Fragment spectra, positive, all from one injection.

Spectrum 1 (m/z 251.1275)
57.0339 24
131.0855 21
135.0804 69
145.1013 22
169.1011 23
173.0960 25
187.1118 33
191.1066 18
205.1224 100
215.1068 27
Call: Assigned ions: 205.1224 C13H17O2+, 135.0804 C9H11O+. The ion is C14H19O4+. tR 3.4 min.

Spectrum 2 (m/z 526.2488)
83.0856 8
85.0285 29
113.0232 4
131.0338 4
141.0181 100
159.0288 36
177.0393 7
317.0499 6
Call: Assigned ions: 177.0393 C6H9O6+, 159.0288 C6H7O5+, 141.0181 C6H5O4+, 113.0232 C5H5O3+, 85.0285 C4H5O2+, 83.0856 C6H11+. Likely formula C22H36O13 ([M+NH4]+, ion C22H40NO13+). tR 3.6 min.

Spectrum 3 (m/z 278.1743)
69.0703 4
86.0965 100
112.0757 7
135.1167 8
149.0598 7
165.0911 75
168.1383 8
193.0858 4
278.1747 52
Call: Assigned ions: 168.1383 C10H18NO+, 165.0911 C10H13O2+, 135.1167 C10H15+, 86.0965 C5H12N+. Best ion formula, uncertain: C16H24NO3+. tR 3.6 min.

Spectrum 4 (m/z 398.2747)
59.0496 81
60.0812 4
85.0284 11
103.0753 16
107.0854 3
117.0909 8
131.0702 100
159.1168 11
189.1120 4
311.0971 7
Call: Assigned ions: 131.0702 C6H11O3+, 59.0496 C3H7O+. Likely formula C18H36O8 ([M+NH4]+, ion C18H40NO8+). tR 3.9 min.
Structure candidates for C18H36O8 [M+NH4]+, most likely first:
  CC(O)COC(C)COC(C)COC(C)COC(C)COC(C)C(=O)O (in silico): 20%
  CC(O)COC(C)COC(C)COC(C)C(=O)OC(C)COC(C)CO: 3%
  something else: 77%

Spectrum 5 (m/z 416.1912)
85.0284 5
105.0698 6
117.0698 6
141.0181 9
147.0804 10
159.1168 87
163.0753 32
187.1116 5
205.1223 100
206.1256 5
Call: Assigned ions: 205.1223 C13H17O2+, 163.0753 C10H11O2+, 159.1168 C12H15+. Likely formula C19H26O9 ([M+NH4]+, ion C19H30NO9+). tR 3.5 min.

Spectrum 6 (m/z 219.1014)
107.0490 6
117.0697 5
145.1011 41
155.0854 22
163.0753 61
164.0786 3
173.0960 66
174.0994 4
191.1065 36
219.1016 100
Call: Main product ions: 191.1065 C12H15O2+, 173.0960 C12H13O+, 163.0753 C10H11O2+, 145.1011 C11H13+. The ion is C13H15O3+. Class: Phenylpropanoic acids. tR 3.8 min.

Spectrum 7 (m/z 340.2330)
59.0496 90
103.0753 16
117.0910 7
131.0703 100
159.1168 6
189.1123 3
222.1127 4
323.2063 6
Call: Fragments: 323.2063 C15H31O7+, 159.1168 C12H15+, 131.0703 C6H11O3+, 117.0910 C6H13O2+, 103.0753 C5H11O2+, 59.0496 C3H7O+. Likely formula C15H30O7 ([M+NH4]+, ion C15H34NO7+). tR 3.4 min.
Structure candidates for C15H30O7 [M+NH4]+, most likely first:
  CC(O)COC(C)COC(C)COC(C)COC(C)C(=O)O (in silico): 17%
  something else: 83%

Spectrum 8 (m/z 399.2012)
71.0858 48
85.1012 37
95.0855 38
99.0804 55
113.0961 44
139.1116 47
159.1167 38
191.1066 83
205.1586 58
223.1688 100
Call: Fragments: 223.1688 C14H23O2+, 205.1586 C14H21O+, 191.1066 C12H15O2+, 139.1116 C9H15O+, 99.0804 C6H11O+, 71.0858 C5H11+. The ion is C20H31O8+. tR 3.8 min.

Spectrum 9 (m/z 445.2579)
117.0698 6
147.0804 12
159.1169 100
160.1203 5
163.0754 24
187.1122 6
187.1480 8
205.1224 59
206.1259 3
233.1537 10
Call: The ion is C26H37O6+. Class: Phenylpropanoic acids. Another ion of the same compound would help confirm this. tR 3.7 min.

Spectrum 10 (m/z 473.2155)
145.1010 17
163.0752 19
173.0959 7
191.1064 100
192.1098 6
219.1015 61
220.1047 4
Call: Main product ions: 219.1015 C13H15O3+, 191.1064 C12H15O2+. The ion is C26H33O8+. tR 3.8 min.

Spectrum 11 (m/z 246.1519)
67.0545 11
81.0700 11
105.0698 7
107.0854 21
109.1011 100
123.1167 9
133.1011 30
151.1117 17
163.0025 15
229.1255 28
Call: Assigned ions: 229.1255 C12H21O2S+, 151.1117 C10H15O+, 133.1011 C10H13+, 109.1011 C8H13+, 107.0854 C8H11+, 81.0700 C6H9+. The ion is C12H24NO2S+. tR 3.7 min.

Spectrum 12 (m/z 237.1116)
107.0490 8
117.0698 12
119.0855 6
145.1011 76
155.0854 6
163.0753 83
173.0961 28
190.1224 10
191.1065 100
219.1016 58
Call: Likely formula C13H16O4 ([M+H]+, ion C13H17O4+). tR 3.8 min.

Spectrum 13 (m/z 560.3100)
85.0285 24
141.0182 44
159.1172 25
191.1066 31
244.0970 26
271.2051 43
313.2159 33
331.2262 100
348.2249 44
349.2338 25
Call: Fragment formulas: 331.2262 C21H31O3+, 271.2051 C19H27O+, 141.0182 C6H5O4+. The ion is C27H46NO11+. tR 3.7 min.

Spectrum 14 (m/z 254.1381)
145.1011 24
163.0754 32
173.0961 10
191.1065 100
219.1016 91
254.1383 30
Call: Fragments: 219.1016 C13H15O3+, 191.1065 C12H15O2+, 163.0754 C10H11O2+. Best structure, with high confidence: Ibuprofen carboxy acid, CC(Cc1ccc(C(C)C(=O)O)cc1)C(=O)O (C13H16O4, [M+NH4]+). Class: Phenylpropanoic acids. tR 3.8 min.
Structure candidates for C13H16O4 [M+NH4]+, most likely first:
  Ibuprofen carboxy acid, CC(Cc1ccc(C(C)C(=O)O)cc1)C(=O)O: 92%
  something else: 8%

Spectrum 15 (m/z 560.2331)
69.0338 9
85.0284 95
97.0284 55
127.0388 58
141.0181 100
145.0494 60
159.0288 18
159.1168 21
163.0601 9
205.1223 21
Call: Fragments: 159.1168 C12H15+, 145.0494 C6H9O4+, 141.0181 C6H5O4+, 127.0388 C6H7O3+, 97.0284 C5H5O2+, 85.0284 C4H5O2+. Best ion formula, uncertain: C25H38NO13+. tR 3.8 min.

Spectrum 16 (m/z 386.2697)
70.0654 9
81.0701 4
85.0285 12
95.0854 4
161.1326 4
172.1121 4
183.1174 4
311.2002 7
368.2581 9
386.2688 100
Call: Main product ions: 85.0285 C4H5O2+, 70.0654 C4H8N+. Best ion formula, uncertain: C24H36NO3+. tR 3.9 min.

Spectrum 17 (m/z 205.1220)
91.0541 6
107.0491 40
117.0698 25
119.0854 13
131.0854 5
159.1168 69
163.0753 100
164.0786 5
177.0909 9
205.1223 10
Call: The ion is C13H17O2+. Possibly an in-source product of scan 15. tR 3.8 min.

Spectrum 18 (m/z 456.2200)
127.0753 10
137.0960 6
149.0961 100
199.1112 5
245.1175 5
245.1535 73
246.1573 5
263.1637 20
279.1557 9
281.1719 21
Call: Main product ions: 245.1535 C16H21O2+, 149.0961 C10H13O+. Likely formula C22H30O9 ([M+NH4]+, ion C22H34NO9+). tR 3.9 min.

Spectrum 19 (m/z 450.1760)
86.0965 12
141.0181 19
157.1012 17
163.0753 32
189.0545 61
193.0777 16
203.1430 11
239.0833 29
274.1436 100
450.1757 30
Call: Assigned ions: 274.1436 C16H20NO3+, 189.0545 C11H9O3+, 163.0753 C10H11O2+, 141.0181 C6H5O4+. Likely formula C22H27NO9 ([M+H]+, ion C22H28NO9+). tR 3.5 min.
Structure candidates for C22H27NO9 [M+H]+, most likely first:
  O=C(O)C1OC(Oc2cc(C=CC=CC(=O)N3CCCCC3)ccc2O)C(O)C(O)C1O: 19%
  O=C(O)C1OC(Oc2ccc(C=CC=CC(=O)N3CCCCC3)cc2O)C(O)C(O)C1O (in silico): 7%
  something else: 74%

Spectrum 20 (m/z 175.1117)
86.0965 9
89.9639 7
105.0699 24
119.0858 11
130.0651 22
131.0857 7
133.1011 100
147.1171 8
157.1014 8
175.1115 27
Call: Assigned ions: 147.1171 C11H15+, 133.1011 C10H13+, 119.0858 C9H11+, 105.0699 C8H9+. The ion is C12H15O+. tR 3.7 min.

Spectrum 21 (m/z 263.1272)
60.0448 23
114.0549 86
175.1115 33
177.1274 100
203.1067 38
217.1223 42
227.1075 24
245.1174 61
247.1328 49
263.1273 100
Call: Peaks explained: 245.1174 C15H17O3+, 227.1075 C15H15O2+, 217.1223 C14H17O2+, 203.1067 C13H15O2+, 177.1274 C12H17O+, 175.1115 C12H15O+. The ion is C15H19O4+. tR 3.7 min.

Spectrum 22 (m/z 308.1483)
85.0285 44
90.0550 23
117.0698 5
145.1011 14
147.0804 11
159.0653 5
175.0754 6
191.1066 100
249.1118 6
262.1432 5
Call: Fragment formulas: 191.1066 C12H15O2+, 145.1011 C11H13+, 90.0550 C3H8NO2+, 85.0285 C4H5O2+. The ion is C16H22NO5+. tR 3.4 min.

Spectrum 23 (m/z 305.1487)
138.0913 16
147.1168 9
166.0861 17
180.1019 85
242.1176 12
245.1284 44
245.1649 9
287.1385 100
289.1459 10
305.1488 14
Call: Fragment formulas: 287.1385 C16H19N2O3+, 245.1284 C14H17N2O2+, 180.1019 C10H14NO2+. Likely formula C16H20N2O4 ([M+H]+, ion C16H21N2O4+). tR 3.4 min.

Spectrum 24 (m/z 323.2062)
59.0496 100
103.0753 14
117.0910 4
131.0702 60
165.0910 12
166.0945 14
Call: Fragments: 165.0910 C10H13O2+, 131.0702 C6H11O3+, 103.0753 C5H11O2+, 59.0496 C3H7O+. Likely formula C15H30O7 ([M+H]+, ion C15H31O7+). tR 3.4 min.
Structure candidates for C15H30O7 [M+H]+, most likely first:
  CC(O)COC(C)COC(C)COC(C)COC(C)C(=O)O (in silico): 16%
  CC(O)COC(C)COC(C)COC(C)COCCC(=O)O: 3%
  something else: 81%

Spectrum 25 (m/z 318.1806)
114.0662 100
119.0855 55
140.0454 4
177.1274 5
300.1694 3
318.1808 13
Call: Assigned ions: 177.1274 C12H17O+, 119.0855 C9H11+, 114.0662 C4H8N3O+. Likely formula C17H23N3O3 ([M+H]+, ion C17H24N3O3+). tR 3.6 min.

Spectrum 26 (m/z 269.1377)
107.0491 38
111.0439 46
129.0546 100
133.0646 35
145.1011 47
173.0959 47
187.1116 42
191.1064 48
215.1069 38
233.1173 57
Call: Assigned ions: 233.1173 C14H17O3+, 129.0546 C6H9O3+. Likely formula C14H20O5 ([M+H]+, ion C14H21O5+). tR 3.7 min.

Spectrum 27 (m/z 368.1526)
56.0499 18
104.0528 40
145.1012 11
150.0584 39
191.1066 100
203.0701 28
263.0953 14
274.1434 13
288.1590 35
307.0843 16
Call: Likely formula C18H25NO5S ([M+H]+, ion C18H26NO5S+). tR 4.0 min.

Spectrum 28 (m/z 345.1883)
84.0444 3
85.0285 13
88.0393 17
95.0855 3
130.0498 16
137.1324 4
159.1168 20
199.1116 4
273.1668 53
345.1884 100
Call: Likely formula C15H30O7 ([M+Na]+, ion C15H30NaO7+). Another ion of the same compound would help confirm this. tR 3.4 min.

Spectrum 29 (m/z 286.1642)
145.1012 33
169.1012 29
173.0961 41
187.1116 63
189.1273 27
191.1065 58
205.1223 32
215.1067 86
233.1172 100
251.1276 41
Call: Fragment formulas: 233.1172 C14H17O3+, 215.1067 C14H15O2+. Likely formula C14H20O5 ([M+NH4]+, ion C14H24NO5+). tR 4.0 min.

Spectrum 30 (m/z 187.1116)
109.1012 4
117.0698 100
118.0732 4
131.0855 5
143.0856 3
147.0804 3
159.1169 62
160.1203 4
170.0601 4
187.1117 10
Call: Main product ions: 159.1169 C12H15+, 131.0855 C10H11+, 117.0698 C9H9+. The ion is C13H15O+. tR 3.7 min.

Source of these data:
Organism: Homo sapiens
MS platform: Q Exactive
Study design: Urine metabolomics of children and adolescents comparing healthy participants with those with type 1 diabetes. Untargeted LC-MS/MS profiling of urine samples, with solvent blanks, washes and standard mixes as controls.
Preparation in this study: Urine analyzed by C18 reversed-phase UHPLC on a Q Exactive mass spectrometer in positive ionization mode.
Material: urine
Method: C18 RP-UHPLC positive mode, Q Exactive
Clinical group: healthy
Study: SEED Grants - - Urine
Repository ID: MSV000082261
